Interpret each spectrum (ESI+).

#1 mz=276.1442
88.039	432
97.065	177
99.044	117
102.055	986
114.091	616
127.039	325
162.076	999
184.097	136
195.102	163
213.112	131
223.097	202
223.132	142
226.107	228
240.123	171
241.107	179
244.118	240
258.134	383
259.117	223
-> C12H22NO6+; most likely C12H21NO6 as [M+H]+. No structure assigned. Elutes at 3.8 min.
Peaks: 259.117 C12H19O6+; 258.134 C12H20NO5+; 244.118 C11H18NO5+; 241.107 C12H17O5+; 240.123 C12H18NO4+; 226.107 C11H16NO4+; 223.097 C12H15O4+; 213.112 C11H17O4+; 195.102 C11H15O3+; 184.097 C9H14NO3+; 162.076 C6H12NO4+; 127.039 C6H7O3+; 114.091 C6H12NO+; 102.055 C4H8NO2+; 99.044 C5H7O2+; 97.065 C6H9O+; 88.039 C3H6NO2+

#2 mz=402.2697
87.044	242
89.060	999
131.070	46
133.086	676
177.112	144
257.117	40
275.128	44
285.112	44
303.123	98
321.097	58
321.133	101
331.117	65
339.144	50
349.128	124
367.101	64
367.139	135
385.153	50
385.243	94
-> C17H40NO9+; most likely C17H36O9 as [M+NH4]+. No structure assigned. Elutes at 4.1 min.
Peaks: 385.243 C17H37O9+; 177.112 C8H17O4+; 133.086 C6H13O3+; 131.070 C6H11O3+; 89.060 C4H9O2+; 87.044 C4H7O2+

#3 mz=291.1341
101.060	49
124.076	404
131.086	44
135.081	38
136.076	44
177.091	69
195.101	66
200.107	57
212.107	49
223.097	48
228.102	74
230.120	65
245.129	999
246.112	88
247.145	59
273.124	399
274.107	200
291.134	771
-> The ion is C15H19N2O4+. Elutes at 4.0 min.
Peaks: 291.134 C15H19N2O4+ precursor; 274.107 C15H16NO4+; 273.124 C15H17N2O3+; 247.145 C14H19N2O2+; 246.112 C14H16NO3+; 245.129 C14H17N2O2+; 228.102 C14H14NO2+; 223.097 C12H15O4+; 212.107 C14H14NO+; 200.107 C13H14NO+; 195.101 C11H15O3+; 177.091 C11H13O2+; 136.076 C8H10NO+; 131.086 C10H11+; 124.076 C7H10NO+; 101.060 C5H9O2+

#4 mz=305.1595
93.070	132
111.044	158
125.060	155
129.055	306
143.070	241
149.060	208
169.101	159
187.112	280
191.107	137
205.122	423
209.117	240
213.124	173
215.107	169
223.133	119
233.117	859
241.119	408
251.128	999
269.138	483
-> C14H25O7+; most likely C14H24O7 as [M+H]+. No structure assigned. Elutes at 3.8 min.
Peaks: 269.138 C14H21O5+; 251.128 C14H19O4+; 233.117 C14H17O3+; 223.133 C13H19O3+; 215.107 C14H15O2+; 209.117 C12H17O3+; 205.122 C13H17O2+; 191.107 C12H15O2+; 187.112 C13H15O+; 169.101 C13H13+; 149.060 C9H9O2+; 143.070 C7H11O3+; 129.055 C6H9O3+; 125.060 C7H9O2+; 111.044 C6H7O2+; 93.070 C7H9+

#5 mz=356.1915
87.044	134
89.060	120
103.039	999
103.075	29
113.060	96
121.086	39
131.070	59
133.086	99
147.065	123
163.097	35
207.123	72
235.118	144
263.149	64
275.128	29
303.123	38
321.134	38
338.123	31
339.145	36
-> C14H30NO9+; most likely C14H26O9 as [M+NH4]+. No structure assigned. Elutes at 3.9 min.
Peaks: 263.149 C12H23O6+; 235.118 C10H19O6+; 207.123 C9H19O5+; 147.065 C6H11O4+; 133.086 C6H13O3+; 131.070 C6H11O3+; 113.060 C6H9O2+; 103.039 C4H7O3+; 89.060 C4H9O2+; 87.044 C4H7O2+

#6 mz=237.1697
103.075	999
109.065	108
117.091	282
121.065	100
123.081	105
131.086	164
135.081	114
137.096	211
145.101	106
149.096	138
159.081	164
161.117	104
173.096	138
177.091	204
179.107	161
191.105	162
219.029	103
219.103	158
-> C11H25O5+; most likely C11H24O5 as [M+H]+. No structure assigned. Likely class: Organooxygen compounds. Elutes at 4.0 min.
Peaks: 161.117 C8H17O3+; 149.096 C10H13O+; 137.096 C9H13O+; 135.081 C9H11O+; 123.081 C8H11O+; 121.065 C8H9O+; 117.091 C6H13O2+; 109.065 C7H9O+; 103.075 C5H11O2+

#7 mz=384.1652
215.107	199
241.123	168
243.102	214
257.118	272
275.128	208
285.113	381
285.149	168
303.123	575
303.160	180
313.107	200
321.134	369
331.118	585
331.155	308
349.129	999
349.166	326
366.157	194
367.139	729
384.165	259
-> The ion is C18H26NO8+. Elutes at 4.0 min.
Peaks: 384.165 C18H26NO8+ precursor; 367.139 C18H23O8+; 349.129 C18H21O7+; 331.118 C18H19O6+; 321.134 C17H21O6+; 313.107 C18H17O5+; 303.123 C17H19O5+; 285.113 C17H17O4+; 275.128 C16H19O4+; 257.118 C16H17O3+; 243.102 C15H15O3+; 241.123 C16H17O2+; 215.107 C14H15O2+

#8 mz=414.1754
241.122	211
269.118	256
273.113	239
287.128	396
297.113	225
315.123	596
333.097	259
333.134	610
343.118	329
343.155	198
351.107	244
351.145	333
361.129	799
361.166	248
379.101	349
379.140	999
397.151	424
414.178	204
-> C19H28NO9+; most likely C19H24O9 as [M+NH4]+. No structure assigned. Elutes at 4.1 min.
Peaks: 414.178 C19H28NO9+ precursor; 379.140 C19H23O8+; 361.129 C19H21O7+; 351.145 C18H23O7+; 351.107 C17H19O8+; 343.118 C19H19O6+; 333.134 C18H21O6+; 333.097 C17H17O7+; 315.123 C18H19O5+; 297.113 C18H17O4+; 287.128 C17H19O4+; 273.113 C16H17O4+; 269.118 C17H17O3+; 241.122 C16H17O2+

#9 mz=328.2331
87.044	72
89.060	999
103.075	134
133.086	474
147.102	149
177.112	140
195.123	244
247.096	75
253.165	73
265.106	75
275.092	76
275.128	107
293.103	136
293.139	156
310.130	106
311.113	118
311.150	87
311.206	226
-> C14H34NO7+; most likely C14H30O7 as [M+NH4]+. No structure assigned. Elutes at 4.0 min.
Peaks: 311.206 C14H31O7+; 253.165 C11H25O6+; 195.123 C8H19O5+; 177.112 C8H17O4+; 147.102 C7H15O3+; 133.086 C6H13O3+; 103.075 C5H11O2+; 89.060 C4H9O2+; 87.044 C4H7O2+
Possible structures for C14H30O7 [M+NH4]+ (probability): OCCCOCCOCCOCCOCCOCCCO (10%); OCCCOCCCOCCOCCOCCOCCO (in silico) (5%); CC(O)COC(C)COCCOCCOCCOCCO (in silico) (4%); other (81%)

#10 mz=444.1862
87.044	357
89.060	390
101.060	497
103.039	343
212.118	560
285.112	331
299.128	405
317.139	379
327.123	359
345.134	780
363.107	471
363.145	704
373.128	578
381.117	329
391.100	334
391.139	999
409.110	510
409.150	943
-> C20H30NO10+; most likely C20H26O10 as [M+NH4]+. No structure assigned. Elutes at 4.0 min.
Peaks: 409.150 C20H25O9+; 391.139 C20H23O8+; 381.117 C18H21O9+; 373.128 C20H21O7+; 363.145 C19H23O7+; 363.107 C18H19O8+; 345.134 C19H21O6+; 327.123 C19H19O5+; 317.139 C18H21O5+; 299.128 C18H19O4+; 285.112 C17H17O4+; 103.039 C4H7O3+; 101.060 C5H9O2+; 89.060 C4H9O2+; 87.044 C4H7O2+

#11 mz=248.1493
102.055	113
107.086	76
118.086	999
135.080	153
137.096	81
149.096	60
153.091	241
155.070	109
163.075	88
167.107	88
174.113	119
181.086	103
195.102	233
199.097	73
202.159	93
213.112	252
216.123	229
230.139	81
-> C11H22NO5+; most likely C11H21NO5 as [M+H]+. No structure assigned. Elutes at 3.9 min.
Peaks: 230.139 C11H20NO4+; 216.123 C10H18NO4+; 213.112 C11H17O4+; 199.097 C10H15O4+; 195.102 C11H15O3+; 181.086 C10H13O3+; 174.113 C8H16NO3+; 167.107 C10H15O2+; 163.075 C10H11O2+; 155.070 C8H11O3+; 153.091 C9H13O2+; 149.096 C10H13O+; 137.096 C9H13O+; 135.080 C9H11O+; 118.086 C5H12NO2+; 107.086 C8H11+; 102.055 C4H8NO2+

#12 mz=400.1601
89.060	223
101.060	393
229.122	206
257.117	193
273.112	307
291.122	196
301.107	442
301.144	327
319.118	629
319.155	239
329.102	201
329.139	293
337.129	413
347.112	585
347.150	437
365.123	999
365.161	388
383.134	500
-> C18H26NO9+; most likely C18H22O9 as [M+NH4]+. No structure assigned. Elutes at 4.0 min.
Peaks: 383.134 C18H23O9+; 365.123 C18H21O8+; 347.112 C18H19O7+; 337.129 C17H21O7+; 329.102 C18H17O6+; 319.118 C17H19O6+; 301.107 C17H17O5+; 291.122 C16H19O5+; 273.112 C16H17O4+; 257.117 C16H17O3+; 229.122 C15H17O2+; 101.060 C5H9O2+; 89.060 C4H9O2+

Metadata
Source given for the study: environmental samples
Instrument: Q Exactive
Study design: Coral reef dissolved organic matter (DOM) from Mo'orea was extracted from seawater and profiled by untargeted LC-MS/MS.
Material: seawater DOM (PPL extract)
Setting: coral reef, Mo'orea
Method: Q Exactive LC-MS/MS, PPL extract
Data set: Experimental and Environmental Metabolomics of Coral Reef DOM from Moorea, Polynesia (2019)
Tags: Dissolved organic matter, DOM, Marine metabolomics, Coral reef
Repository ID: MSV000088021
